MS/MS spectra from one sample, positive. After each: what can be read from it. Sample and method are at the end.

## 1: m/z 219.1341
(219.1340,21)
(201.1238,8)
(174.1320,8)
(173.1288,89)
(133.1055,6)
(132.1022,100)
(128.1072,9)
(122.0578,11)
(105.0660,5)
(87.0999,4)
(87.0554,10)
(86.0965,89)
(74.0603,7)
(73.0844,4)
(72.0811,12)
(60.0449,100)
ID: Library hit: Serylleucine; C9H18N2O4; [M+H]+; C(=O)(O)C(CC(C)C)NC(=O)C(N)CO. Could also be Ser-Ile (CCC(C)C(NC(=O)C(N)CO)C(=O)O). Class: Organic acids and derivatives / Carboxylic acids and derivatives. Retention time: 31 s.
Peak formulas, by exact mass: 219.1340 = precursor | 201.1238 = C9H17N2O3+ (H2O lost) | 173.1288 = C8H17N2O2+ (CH2O2 lost) | 132.1022 = C6H14NO2+ (C3H5NO2 lost) | 128.1072 = C7H14NO+ (C2H5NO3 lost) | 105.0660 = C3H9N2O2+ (C6H10O2 lost) | 87.0554 = C3H7N2O+ (C6H12O3 lost) | 86.0965 = C5H12N+ (C4H7NO4 lost) | 74.0603 = C3H8NO+ (C6H11NO3 lost) | 72.0811 = C4H10N+ (C5H9NO4 lost) | 60.0449 = C2H6NO+ (C7H13NO3 lost)

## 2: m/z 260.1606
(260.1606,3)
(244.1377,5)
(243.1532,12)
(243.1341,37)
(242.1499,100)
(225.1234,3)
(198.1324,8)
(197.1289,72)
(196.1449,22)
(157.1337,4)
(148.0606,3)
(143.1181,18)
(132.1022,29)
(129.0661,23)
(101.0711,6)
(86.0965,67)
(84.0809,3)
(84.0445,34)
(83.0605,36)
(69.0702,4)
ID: Likely formula C11H21N3O4 ([M+H]+, ion C11H22N3O4+). Class: Carboxylic acids and derivatives. Retention time: 33 s.
Peak formulas, by exact mass: 260.1606 = precursor | 243.1341 = C11H19N2O4+ (NH3 lost) | 242.1499 = C11H20N3O3+ (H2O lost) | 197.1289 = C10H17N2O2+ (CH5NO2 lost) | 196.1449 = C10H18N3O+ (CH2O2 + H2O lost) | 143.1181 = C7H15N2O+ (C4H7NO3 lost) | 132.1022 = C6H14NO2+ (C5H8N2O2 lost) | 129.0661 = C5H9N2O2+ (C6H13NO2 lost) | 101.0711 = C4H9N2O+ (C7H13NO3 lost) | 86.0965 = C5H12N+ (C6H10N2O4 lost) | 84.0445 = C4H6NO+ (C7H16N2O3 lost) | 83.0605 = C4H7N2+ (C7H15NO4 lost)
Chance of each structure for C11H21N3O4 [M+H]+: Gln-Ile, CCC(C)C(NC(=O)C(N)CCC(N)=O)C(=O)O (10%) | Gln-Leu, CC(C)CC(NC(=O)C(N)CCC(N)=O)C(=O)O (6%) | none of these (84%)

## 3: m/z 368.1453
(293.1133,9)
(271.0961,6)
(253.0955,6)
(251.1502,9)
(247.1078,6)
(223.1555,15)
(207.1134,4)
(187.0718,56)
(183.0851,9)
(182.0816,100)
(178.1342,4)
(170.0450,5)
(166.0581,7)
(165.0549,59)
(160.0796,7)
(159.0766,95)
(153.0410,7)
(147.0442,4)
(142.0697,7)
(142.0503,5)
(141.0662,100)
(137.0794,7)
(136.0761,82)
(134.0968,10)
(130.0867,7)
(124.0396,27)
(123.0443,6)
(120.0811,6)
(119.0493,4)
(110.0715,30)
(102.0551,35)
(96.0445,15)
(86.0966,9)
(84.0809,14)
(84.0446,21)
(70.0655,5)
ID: Likely formula C16H21N3O7 ([M+H]+, ion C16H22N3O7+). Retention time: 33 s.
Peak formulas, by exact mass: 293.1133 = C14H17N2O5+ (C2H5NO2 lost) | 247.1078 = C13H15N2O3+ (C3H7NO4 lost) | 207.1134 = C11H15N2O2+ (C5H7NO5 lost) | 187.0718 = C7H11N2O4+ (C9H11NO3 lost) | 182.0816 = C9H12NO3+ (C7H10N2O4 lost) | 170.0450 = C7H8NO4+ (C9H14N2O3 lost) | 165.0549 = C9H9O3+ | 159.0766 = C6H11N2O3+ | 147.0442 = C9H7O2+ | 142.0503 = C6H8NO3+ | 141.0662 = C6H9N2O2+ | 136.0761 = C8H10NO+ | 134.0968 = C9H12N+ | 130.0867 = C6H12NO2+ | 124.0396 = C6H6NO2+ | 123.0443 = C7H7O2+ | 120.0811 = C8H10N+ | 119.0493 = C8H7O+ | 110.0715 = C5H8N3+ | 102.0551 = C4H8NO2+ | 96.0445 = C5H6NO+ | 86.0966 = C5H12N+ | 84.0809 = C5H10N+ | 84.0446 = C4H6NO+ | 70.0655 = C4H8N+

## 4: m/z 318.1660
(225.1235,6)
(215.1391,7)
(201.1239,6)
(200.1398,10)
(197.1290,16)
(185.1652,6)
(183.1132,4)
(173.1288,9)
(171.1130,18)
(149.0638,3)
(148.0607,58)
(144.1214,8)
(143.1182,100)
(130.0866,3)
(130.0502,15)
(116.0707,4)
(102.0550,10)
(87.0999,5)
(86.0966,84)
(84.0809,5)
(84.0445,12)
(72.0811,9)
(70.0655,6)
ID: Likely formula C13H23N3O6 ([M+H]+, ion C13H24N3O6+). Class: Polypeptides. Retention time: 34 s.
Peak formulas, by exact mass: 225.1235 = C11H17N2O3+ (C2H7NO3 lost) | 215.1391 = C10H19N2O3+ (C3H5NO3 lost) | 201.1239 = C9H17N2O3+ (C4H7NO3 lost) | 200.1398 = C9H18N3O2+ (C4H6O4 lost) | 197.1290 = C10H17N2O2+ (C3H7NO4 lost) | 185.1652 = C10H21N2O+ (C3H3NO5 lost) | 173.1288 = C8H17N2O2+ (C5H7NO4 lost) | 171.1130 = C8H15N2O2+ (C5H9NO4 lost) | 148.0607 = C5H10NO4+ (C8H14N2O2 lost) | 143.1182 = C7H15N2O+ (C6H9NO5 lost) | 130.0502 = C5H8NO3+ (C8H16N2O3 lost) | 102.0550 = C4H8NO2+ | 86.0966 = C5H12N+ | 84.0809 = C5H10N+ | 84.0445 = C4H6NO+ | 72.0811 = C4H10N+ | 70.0655 = C4H8N+

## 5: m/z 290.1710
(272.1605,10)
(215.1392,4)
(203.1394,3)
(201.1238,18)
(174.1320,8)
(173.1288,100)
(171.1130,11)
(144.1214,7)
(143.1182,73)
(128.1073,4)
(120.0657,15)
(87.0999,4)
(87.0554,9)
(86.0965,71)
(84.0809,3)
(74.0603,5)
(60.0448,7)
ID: Likely formula C12H23N3O5 ([M+H]+, ion C12H24N3O5+). Class: Carboxylic acids and derivatives. Retention time: 34 s.
Peak formulas, by exact mass: 272.1605 = C12H22N3O4+ (H2O lost) | 201.1238 = C9H17N2O3+ (C3H7NO2 lost) | 173.1288 = C8H17N2O2+ (C4H7NO3 lost) | 171.1130 = C8H15N2O2+ (C4H9NO3 lost) | 143.1182 = C7H15N2O+ (C5H9NO4 lost) | 120.0657 = C4H10NO3+ (C8H14N2O2 lost) | 87.0554 = C3H7N2O+ | 86.0965 = C5H12N+ | 74.0603 = C3H8NO+ | 60.0448 = C2H6NO+
Chance of each structure for C12H23N3O5 [M+H]+: Leu-Ser-Ala, CC(C)CC(N)C(=O)NC(CO)C(=O)NC(C)C(=O)O (8%) | Ser-Leu-Ala, CC(C)CC(NC(=O)C(N)CO)C(=O)NC(C)C(=O)O (7%) | Gly-Leu-Thr, CC(C)CC(NC(=O)CN)C(=O)NC(C(=O)O)C(C)O (6%) | none of these (79%)

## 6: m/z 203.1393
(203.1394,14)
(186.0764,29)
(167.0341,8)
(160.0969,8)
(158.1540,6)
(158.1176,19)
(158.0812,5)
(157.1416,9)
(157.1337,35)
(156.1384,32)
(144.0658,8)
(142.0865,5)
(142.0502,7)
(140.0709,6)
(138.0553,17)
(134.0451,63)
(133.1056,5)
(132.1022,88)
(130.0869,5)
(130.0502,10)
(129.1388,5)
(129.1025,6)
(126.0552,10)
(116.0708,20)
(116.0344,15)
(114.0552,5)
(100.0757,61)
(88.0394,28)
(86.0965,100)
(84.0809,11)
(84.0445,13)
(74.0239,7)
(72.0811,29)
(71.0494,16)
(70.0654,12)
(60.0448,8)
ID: Likely formula C9H18N2O3 ([M+H]+, ion C9H19N2O3+). Class: Carboxylic acids and derivatives. Retention time: 35 s.
Peak formulas, by exact mass: 203.1394 = precursor | 160.0969 = C7H14NO3+ (C2H5N lost) | 158.1176 = C8H16NO2+ (CH3NO lost) | 158.0812 = C7H12NO3+ (C2H7N lost) | 157.1337 = C8H17N2O+ (CH2O2 lost) | 144.0658 = C6H10NO3+ (C3H9N lost) | 142.0865 = C7H12NO2+ (C2H7NO lost) | 140.0709 = C7H10NO2+ (C2H9NO lost) | 132.1022 = C6H14NO2+ (C3H5NO lost) | 130.0869 = C6H12NO2+ (C3H7NO lost) | 130.0502 = C5H8NO3+ (C4H11N lost) | 129.1388 = C7H17N2+ (C2H2O3 lost) | 129.1025 = C6H13N2O+ (C3H6O2 lost) | 126.0552 = C6H8NO2+ (C3H11NO lost) | 116.0708 = C5H10NO2+ (C4H9NO lost) | 116.0344 = C4H6NO3+ (C5H13N lost) | 114.0552 = C5H8NO2+ (C4H11NO lost) | 100.0757 = C5H10NO+ (C4H9NO2 lost) | 88.0394 = C3H6NO2+ (C6H13NO lost) | 86.0965 = C5H12N+ (C4H7NO3 lost) | 84.0809 = C5H10N+ (C4H9NO3 lost) | 84.0445 = C4H6NO+ (C5H13NO2 lost) | 74.0239 = C2H4NO2+ (C7H15NO lost) | 72.0811 = C4H10N+ (C5H9NO3 lost) | 71.0494 = C4H7O+ (C5H12N2O2 lost) | 70.0654 = C4H8N+ (C5H11NO3 lost) | 60.0448 = C2H6NO+ (C7H13NO2 lost)
Chance of each structure for C9H18N2O3 [M+H]+: Ala-Leu, CC(C)CC(NC(=O)C(C)N)C(=O)O (11%) | Ala-Ile, CCC(C)C(NC(=O)C(C)N)C(=O)O (8%) | none of these (81%)

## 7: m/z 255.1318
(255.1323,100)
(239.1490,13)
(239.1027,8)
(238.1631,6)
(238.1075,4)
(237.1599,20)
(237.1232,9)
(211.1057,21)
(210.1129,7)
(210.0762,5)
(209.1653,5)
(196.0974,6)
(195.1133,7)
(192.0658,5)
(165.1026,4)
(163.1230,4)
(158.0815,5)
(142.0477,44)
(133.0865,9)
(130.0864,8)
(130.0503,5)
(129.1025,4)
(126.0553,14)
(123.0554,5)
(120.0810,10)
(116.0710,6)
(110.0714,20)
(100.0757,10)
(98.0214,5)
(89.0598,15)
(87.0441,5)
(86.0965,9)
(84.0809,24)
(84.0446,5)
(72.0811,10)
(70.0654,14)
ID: Likely formula C10H20N2O4 ([M+Na]+, ion C10H20N2NaO4+). Class: Carboxylic acids and derivatives. Retention time: 35 s.
Peak formulas, by exact mass: 255.1323 = precursor | 211.1057 = C8H16N2NaO3+ (C2H4O lost) | 196.0974 = C10H14NO3+ (H6NNaO lost) | 195.1133 = C10H15N2O2+ (H5NaO2 lost) | 165.1026 = C9H13N2O+ (CH7NaO3 lost) | 163.1230 = C10H15N2+ (H5NaO4 lost) | 158.0815 = C7H12NO3+ (C3H8NNaO lost) | 142.0477 = C4H9NNaO3+ (C6H11NO lost) | 133.0865 = C6H13O3+ (C4H7N2NaO lost) | 130.0864 = C6H12NO2+ (C4H8NNaO2 lost) | 130.0503 = C5H8NO3+ (C5H12NNaO lost) | 129.1025 = C6H13N2O+ (C4H7NaO3 lost) | 126.0553 = C6H8NO2+ (C4H12NNaO2 lost) | 123.0554 = C6H7N2O+ (C4H13NaO3 lost) | 120.0810 = C8H10N+ (C2H10NNaO4 lost) | 116.0710 = C5H10NO2+ (C5H10NNaO2 lost) | 100.0757 = C5H10NO+ (C5H10NNaO3 lost) | 98.0214 = C2H5NNaO2+ (C8H15NO2 lost) | 89.0598 = C4H9O2+ (C6H11N2NaO2 lost) | 87.0441 = C4H7O2+ (C6H13N2NaO2 lost) | 86.0965 = C5H12N+ (C5H8NNaO4 lost) | 84.0809 = C5H10N+ (C5H10NNaO4 lost) | 84.0446 = C4H6NO+ (C6H14NNaO3 lost) | 72.0811 = C4H10N+ (C6H10NNaO4 lost) | 70.0654 = C4H8N+ (C6H12NNaO4 lost)

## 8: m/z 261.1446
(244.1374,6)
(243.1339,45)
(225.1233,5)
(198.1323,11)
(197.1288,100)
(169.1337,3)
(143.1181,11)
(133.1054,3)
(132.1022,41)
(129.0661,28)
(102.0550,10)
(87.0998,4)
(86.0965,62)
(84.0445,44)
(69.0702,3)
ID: Likely formula C11H20N2O5 ([M+H]+, ion C11H21N2O5+). Class: Carboxylic acids and derivatives. Retention time: 35 s.
Peak formulas, by exact mass: 243.1339 = C11H19N2O4+ (H2O lost) | 225.1233 = C11H17N2O3+ (2 H2O lost) | 197.1288 = C10H17N2O2+ (CH2O2 + H2O lost) | 143.1181 = C7H15N2O+ (C4H6O4 lost) | 132.1022 = C6H14NO2+ (C5H7NO3 lost) | 129.0661 = C5H9N2O2+ (C6H12O3 lost) | 102.0550 = C4H8NO2+ (C7H13NO3 lost) | 86.0965 = C5H12N+ (C6H9NO5 lost) | 84.0445 = C4H6NO+ (C7H15NO4 lost)
Chance of each structure for C11H20N2O5 [M+H]+: glutamylisoleucine, CCC(C)C(NC(=O)C(N)CCC(=O)O)C(=O)O (43%) | Glu-Leu, CC(C)CC(NC(=O)C(N)CCC(=O)O)C(=O)O (3%) | gamma-Glu-Ile, CCC(C)C(NC(=O)CCC(N)C(=O)O)C(=O)O (3%) | none of these (51%)

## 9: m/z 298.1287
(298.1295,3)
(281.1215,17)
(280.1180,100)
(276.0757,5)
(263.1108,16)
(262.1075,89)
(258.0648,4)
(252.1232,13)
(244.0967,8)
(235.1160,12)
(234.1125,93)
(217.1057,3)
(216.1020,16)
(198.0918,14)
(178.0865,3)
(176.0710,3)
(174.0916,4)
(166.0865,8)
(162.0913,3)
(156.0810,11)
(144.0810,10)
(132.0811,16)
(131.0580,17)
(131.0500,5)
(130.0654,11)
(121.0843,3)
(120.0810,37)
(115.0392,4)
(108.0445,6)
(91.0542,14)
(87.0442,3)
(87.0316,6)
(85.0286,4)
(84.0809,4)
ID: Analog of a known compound (O=CC(NC(Cc1ccccc1)C(=O)O)C(O)C(O)C(O)CO); mass difference -30.0106, -CH2O. That gives C14H19NO6 ([M+H]+). Treat the relationship as a lead only. Retention time: 35 s.
Peak formulas, by exact mass: 298.1295 = precursor | 280.1180 = C14H18NO5+ (H2O lost) | 262.1075 = C14H16NO4+ (2 H2O lost) | 252.1232 = C13H18NO4+ (CH2O2 lost) | 244.0967 = C14H14NO3+ (3 H2O lost) | 234.1125 = C13H16NO3+ (CH2O2 + H2O lost) | 216.1020 = C13H14NO2+ (CH6O4 lost) | 198.0918 = C13H12NO+ (CH8O5 lost) | 178.0865 = C10H12NO2+ (C4H8O4 lost) | 174.0916 = C11H12NO+ (C3H8O5 lost) | 166.0865 = C9H12NO2+ (C5H8O4 lost) | 162.0913 = C10H12NO+ (C4H8O5 lost) | 156.0810 = C11H10N+ (C3H10O6 lost) | 144.0810 = C10H10N+ (C4H10O6 lost) | 132.0811 = C9H10N+ (C5H10O6 lost) | 131.0500 = C9H7O+ (C5H13NO5 lost) | 130.0654 = C9H8N+ (C5H12O6 lost) | 120.0810 = C8H10N+ (C6H10O6 lost) | 91.0542 = C7H7+ | 87.0442 = C4H7O2+ | 85.0286 = C4H5O2+

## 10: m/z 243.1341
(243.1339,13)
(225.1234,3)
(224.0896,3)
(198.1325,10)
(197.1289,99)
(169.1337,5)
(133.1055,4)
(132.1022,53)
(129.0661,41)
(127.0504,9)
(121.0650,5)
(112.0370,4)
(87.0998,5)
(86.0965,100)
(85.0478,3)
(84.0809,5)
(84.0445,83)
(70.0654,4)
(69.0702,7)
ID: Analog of Pyroglutamylvaline (CC(C)C(NC(=O)C1CCC(=O)N1)C(=O)O); mass difference +14.0157, +CH2. That gives C11H18N2O4 ([M+H]+). Reads as one more CH2 (methylated form or homolog). Treat the relationship as a lead only. Co-elutes with scan 8, which gives this ion as a fragment: possibly formed in the source. Retention time: 35 s.
Peak formulas, by exact mass: 243.1339 = precursor | 225.1234 = C11H17N2O3+ (H2O lost) | 197.1289 = C10H17N2O2+ (CH2O2 lost) | 169.1337 = C9H17N2O+ (C2H2O3 lost) | 132.1022 = C6H14NO2+ (C5H5NO2 lost) | 129.0661 = C5H9N2O2+ (C6H10O2 lost) | 86.0965 = C5H12N+ (C6H7NO4 lost) | 84.0809 = C5H10N+ (C6H9NO4 lost) | 84.0445 = C4H6NO+ (C7H13NO3 lost) | 70.0654 = C4H8N+ (C7H11NO4 lost) | 69.0702 = C5H9+ (C6H10N2O4 lost)

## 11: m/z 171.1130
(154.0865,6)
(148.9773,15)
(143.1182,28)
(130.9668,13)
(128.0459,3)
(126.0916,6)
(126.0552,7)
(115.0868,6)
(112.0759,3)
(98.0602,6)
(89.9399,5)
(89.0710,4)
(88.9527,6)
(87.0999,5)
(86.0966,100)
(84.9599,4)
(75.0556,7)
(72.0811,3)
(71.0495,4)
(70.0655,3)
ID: Composition C8H15N2O2+; not identified further. Possibly formed in the source. Retention time: 36 s.
Peak formulas, by exact mass: 154.0865 = C8H12NO2+ (NH3 lost) | 143.1182 = C7H15N2O+ (CO lost) | 126.0916 = C7H12NO+ (CH3NO lost) | 126.0552 = C6H8NO2+ (C2H7N lost) | 115.0868 = C5H11N2O+ (C3H4O lost) | 98.0602 = C5H8NO+ (C3H7NO lost) | 86.0966 = C5H12N+ (C3H3NO2 lost) | 75.0556 = C2H7N2O+ (C6H8O lost) | 71.0495 = C4H7O+ (C4H8N2O lost)

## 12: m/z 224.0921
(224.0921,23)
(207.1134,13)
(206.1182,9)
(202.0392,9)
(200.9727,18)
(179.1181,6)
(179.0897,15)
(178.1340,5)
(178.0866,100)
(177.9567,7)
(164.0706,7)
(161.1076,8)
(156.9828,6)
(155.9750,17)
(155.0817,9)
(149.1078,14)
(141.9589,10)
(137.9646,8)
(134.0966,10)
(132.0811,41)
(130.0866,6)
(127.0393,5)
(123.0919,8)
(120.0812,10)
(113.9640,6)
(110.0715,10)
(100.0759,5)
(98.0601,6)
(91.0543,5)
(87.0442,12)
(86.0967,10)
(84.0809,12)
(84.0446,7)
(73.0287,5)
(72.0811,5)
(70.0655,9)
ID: Likely formula C11H13NO4 ([M+H]+, ion C11H14NO4+). Retention time: 36 s.
Peak formulas, by exact mass: 224.0921 = precursor | 178.0866 = C10H12NO2+ (CH2O2 lost) | 164.0706 = C9H10NO2+ (C2H4O2 lost) | 134.0966 = C9H12N+ (C2H2O4 lost) | 132.0811 = C9H10N+ (C2H4O4 lost) | 127.0393 = C6H7O3+ (C5H7NO lost) | 120.0812 = C8H10N+ (C3H4O4 lost) | 100.0759 = C5H10NO+ (C6H4O3 lost) | 98.0601 = C5H8NO+ (C6H6O3 lost) | 91.0543 = C7H7+ (C4H7NO4 lost) | 87.0442 = C4H7O2+ (C7H7NO2 lost) | 84.0809 = C5H10N+ (C6H4O4 lost) | 84.0446 = C4H6NO+ (C7H8O3 lost) | 73.0287 = C3H5O2+ (C8H9NO2 lost) | 72.0811 = C4H10N+ (C7H4O4 lost) | 70.0655 = C4H8N+ (C7H6O4 lost)

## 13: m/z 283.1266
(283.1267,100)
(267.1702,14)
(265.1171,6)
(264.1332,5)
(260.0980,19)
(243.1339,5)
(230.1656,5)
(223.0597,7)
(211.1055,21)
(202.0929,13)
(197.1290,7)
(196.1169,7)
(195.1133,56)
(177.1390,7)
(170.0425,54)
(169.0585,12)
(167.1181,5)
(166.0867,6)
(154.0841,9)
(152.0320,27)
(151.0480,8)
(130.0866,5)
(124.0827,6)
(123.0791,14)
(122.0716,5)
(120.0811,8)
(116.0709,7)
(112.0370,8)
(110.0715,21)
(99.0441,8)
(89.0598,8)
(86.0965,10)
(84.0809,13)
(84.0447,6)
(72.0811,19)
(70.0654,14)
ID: Likely formula C11H20N2O5 ([M+Na]+, ion C11H20N2NaO5+). Retention time: 36 s.
Peak formulas, by exact mass: 283.1267 = precursor | 265.1171 = C11H18N2NaO4+ (H2O lost) | 243.1339 = C11H19N2O4+ (HNaO lost) | 211.1055 = C8H16N2NaO3+ (C3H4O2 lost) | 197.1290 = C10H17N2O2+ (CH3NaO3 lost) | 195.1133 = C10H15N2O2+ (CH5NaO3 lost) | 170.0425 = C5H9NNaO4+ (C6H11NO lost) | 169.0585 = C5H10N2NaO3+ (C6H10O2 lost) | 167.1181 = C9H15N2O+ (C2H5NaO4 lost) | 166.0867 = C9H12NO2+ (C2H8NNaO3 lost) | 154.0841 = C6H13NNaO2+ (C5H7NO3 lost) | 152.0320 = C5H7NNaO3+ (C6H13NO2 lost) | 151.0480 = C5H8N2NaO2+ (C6H12O3 lost) | 130.0866 = C6H12NO2+ (C5H8NNaO3 lost) | 123.0791 = C6H12NaO+ (C5H8N2O4 lost) | 120.0811 = C8H10N+ (C3H10NNaO5 lost) | 116.0709 = C5H10NO2+ (C6H10NNaO3 lost) | 112.0370 = C3H7NNaO2+ (C8H13NO3 lost) | 99.0441 = C5H7O2+ (C6H13N2NaO3 lost) | 89.0598 = C4H9O2+ (C7H11N2NaO3 lost) | 86.0965 = C5H12N+ (C6H8NNaO5 lost) | 84.0809 = C5H10N+ (C6H10NNaO5 lost) | 84.0447 = C4H6NO+ (C7H14NNaO4 lost) | 72.0811 = C4H10N+ | 70.0654 = C4H8N+

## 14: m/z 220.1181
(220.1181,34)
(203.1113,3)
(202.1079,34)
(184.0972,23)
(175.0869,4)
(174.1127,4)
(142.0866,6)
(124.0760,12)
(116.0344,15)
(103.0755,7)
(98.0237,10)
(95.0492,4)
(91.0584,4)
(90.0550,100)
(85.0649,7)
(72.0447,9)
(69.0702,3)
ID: Putatively pantothenic acid (C9H17NO5, [M+H]+): CC(C)(CO)C(O)C(=O)NCCC(=O)O. Belongs to Organooxygen compounds. Retention time: 37 s.
Peak formulas, by exact mass: 220.1181 = precursor | 202.1079 = C9H16NO4+ (H2O lost) | 184.0972 = C9H14NO3+ (2 H2O lost) | 174.1127 = C8H16NO3+ (CH2O2 lost) | 142.0866 = C7H12NO2+ (C2H6O3 lost) | 124.0760 = C7H10NO+ (C2H8O4 lost) | 116.0344 = C4H6NO3+ (piece *C(=O)NCCC(=O)O) | 103.0755 = C5H11O2+ (piece *C(O)C(C)(C)CO) | 98.0237 = C4H4NO2+ (C5H14O3 lost) | 95.0492 = C6H7O+ (C3H11NO4 lost) | 90.0550 = C3H8NO2+ (C6H10O3 lost) | 85.0649 = C5H9O+ (C4H9NO4 lost) | 72.0447 = C3H6NO+ (C6H12O4 lost) | 69.0702 = C5H9+ (C4H9NO5 lost)

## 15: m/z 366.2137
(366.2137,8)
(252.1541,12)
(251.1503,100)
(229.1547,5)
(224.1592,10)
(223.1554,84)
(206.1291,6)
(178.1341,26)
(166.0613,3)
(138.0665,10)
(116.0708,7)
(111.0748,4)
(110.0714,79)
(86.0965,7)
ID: Likely formula C17H27N5O4 ([M+H]+, ion C17H28N5O4+). Class: Carboxylic acids and derivatives. Retention time: 37 s.
Peak formulas, by exact mass: 366.2137 = precursor | 251.1503 = C12H19N4O2+ (C5H9NO2 lost) | 229.1547 = C11H21N2O3+ (C6H7N3O lost) | 223.1554 = C11H19N4O+ (C6H9NO3 lost) | 206.1291 = C11H16N3O+ (C6H12N2O3 lost) | 178.1341 = C10H16N3+ (C7H12N2O4 lost) | 138.0665 = C6H8N3O+ | 116.0708 = C5H10NO2+ | 110.0714 = C5H8N3+ | 86.0965 = C5H12N+
Chance of each structure for C17H27N5O4 [M+H]+: CC(C)CC(NC(=O)C(N)Cc1cnc[nH]1)C(=O)N1CCCC1C(=O)O (44%) | CCC(C)C(NC(=O)C(N)Cc1cnc[nH]1)C(=O)N1CCCC1C(=O)O (16%) | none of these (40%)

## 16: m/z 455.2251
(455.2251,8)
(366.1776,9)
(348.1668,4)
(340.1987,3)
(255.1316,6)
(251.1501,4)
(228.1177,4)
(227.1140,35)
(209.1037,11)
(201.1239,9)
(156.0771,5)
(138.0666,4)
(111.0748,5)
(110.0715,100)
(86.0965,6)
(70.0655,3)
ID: Likely formula C19H30N6O7 ([M+H]+, ion C19H31N6O7+). Class: Polypeptides. Retention time: 38 s.
Peak formulas, by exact mass: 455.2251 = precursor | 366.1776 = C16H24N5O5+ (C3H7NO2 lost) | 348.1668 = C16H22N5O4+ (C3H9NO3 lost) | 227.1140 = C9H15N4O3+ | 209.1037 = C9H13N4O2+ | 201.1239 = C9H17N2O3+ | 156.0771 = C6H10N3O2+ | 110.0715 = C5H8N3+ | 86.0965 = C5H12N+
Chance of each structure for C19H30N6O7 [M+H]+: CC(C)CC(NC(=O)C(N)CC(=O)O)C(=O)NC(Cc1cnc[nH]1)C(=O)NC(C)C(=O)O (in silico) (9%) | CCC(C)C(NC(=O)C(N)CC(=O)O)C(=O)NC(Cc1cnc[nH]1)C(=O)NC(C)C(=O)O (in silico) (6%) | none of these (85%)

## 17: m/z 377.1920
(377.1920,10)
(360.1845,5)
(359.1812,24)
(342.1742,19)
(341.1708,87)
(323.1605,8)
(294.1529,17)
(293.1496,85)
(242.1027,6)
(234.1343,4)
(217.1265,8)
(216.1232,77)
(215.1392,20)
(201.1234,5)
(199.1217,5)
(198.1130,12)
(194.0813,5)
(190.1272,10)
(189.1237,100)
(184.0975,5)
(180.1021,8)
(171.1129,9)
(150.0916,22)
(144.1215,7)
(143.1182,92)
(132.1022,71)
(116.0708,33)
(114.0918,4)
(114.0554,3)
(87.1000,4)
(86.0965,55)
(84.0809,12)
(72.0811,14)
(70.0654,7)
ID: Ion formula probably C16H29N2O8+. Retention time: 38 s.
Peak formulas, by exact mass: 377.1920 = precursor | 359.1812 = C16H27N2O7+ (H2O lost) | 341.1708 = C16H25N2O6+ (2 H2O lost) | 323.1605 = C16H23N2O5+ (3 H2O lost) | 293.1496 = C15H21N2O4+ (CH8O4 lost) | 242.1027 = C11H16NO5+ (C5H13NO3 lost) | 216.1232 = C10H18NO4+ (C6H11NO4 lost) | 215.1392 = C10H19N2O3+ (C6H10O5 lost) | 201.1234 = C9H17N2O3+ (C7H12O5 lost) | 198.1130 = C10H16NO3+ (C6H13NO5 lost) | 194.0813 = C10H12NO3+ (C6H17NO5 lost) | 189.1237 = C8H17N2O3+ (C8H12O5 lost) | 184.0975 = C9H14NO3+ (C7H15NO5 lost) | 180.1021 = C10H14NO2+ (C6H15NO6 lost) | 171.1129 = C8H15N2O2+ | 150.0916 = C9H12NO+ | 143.1182 = C7H15N2O+ | 132.1022 = C6H14NO2+ | 116.0708 = C5H10NO2+ | 114.0918 = C6H12NO+ | 86.0965 = C5H12N+ | 84.0809 = C5H10N+ | 72.0811 = C4H10N+ | 70.0654 = C4H8N+

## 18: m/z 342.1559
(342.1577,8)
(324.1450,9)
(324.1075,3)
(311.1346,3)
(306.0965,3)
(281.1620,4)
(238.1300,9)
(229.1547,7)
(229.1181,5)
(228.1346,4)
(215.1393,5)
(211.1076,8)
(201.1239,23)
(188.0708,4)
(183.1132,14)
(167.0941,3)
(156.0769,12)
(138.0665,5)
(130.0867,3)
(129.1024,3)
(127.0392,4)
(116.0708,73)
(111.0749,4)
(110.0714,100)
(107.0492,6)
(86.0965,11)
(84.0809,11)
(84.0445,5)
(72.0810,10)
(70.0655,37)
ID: Composition C17H20N5O3+; not identified further. Class: Carboxylic acids and derivatives. Retention time: 40 s.
Peak formulas, by exact mass: 342.1577 = precursor | 324.1450 = C17H18N5O2+ (H2O lost) | 238.1300 = C10H16N5O2+ (C7H4O lost) | 211.1076 = C10H15N2O3+ (C7H5N3 lost) | 183.1132 = C9H15N2O2+ (C8H5N3O lost) | 156.0769 = C6H10N3O2+ (C11H10N2O lost) | 138.0665 = C6H8N3O+ | 127.0392 = C6H7O3+ | 116.0708 = C5H10NO2+ | 110.0714 = C5H8N3+ | 107.0492 = C7H7O+ | 86.0965 = C5H12N+ | 84.0809 = C5H10N+ | 84.0445 = C4H6NO+ | 72.0810 = C4H10N+ | 70.0655 = C4H8N+

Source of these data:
Species: Homo sapiens
Acquired on: Q Exactive
Study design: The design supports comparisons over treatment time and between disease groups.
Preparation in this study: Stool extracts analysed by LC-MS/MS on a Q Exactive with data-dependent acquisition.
Clinical group: ulcerative colitis
Time: week 14
Material: feces
Study: Untargeted Metabolomics Samples UCSD
Keywords: untargeted metabolomics, LCMS
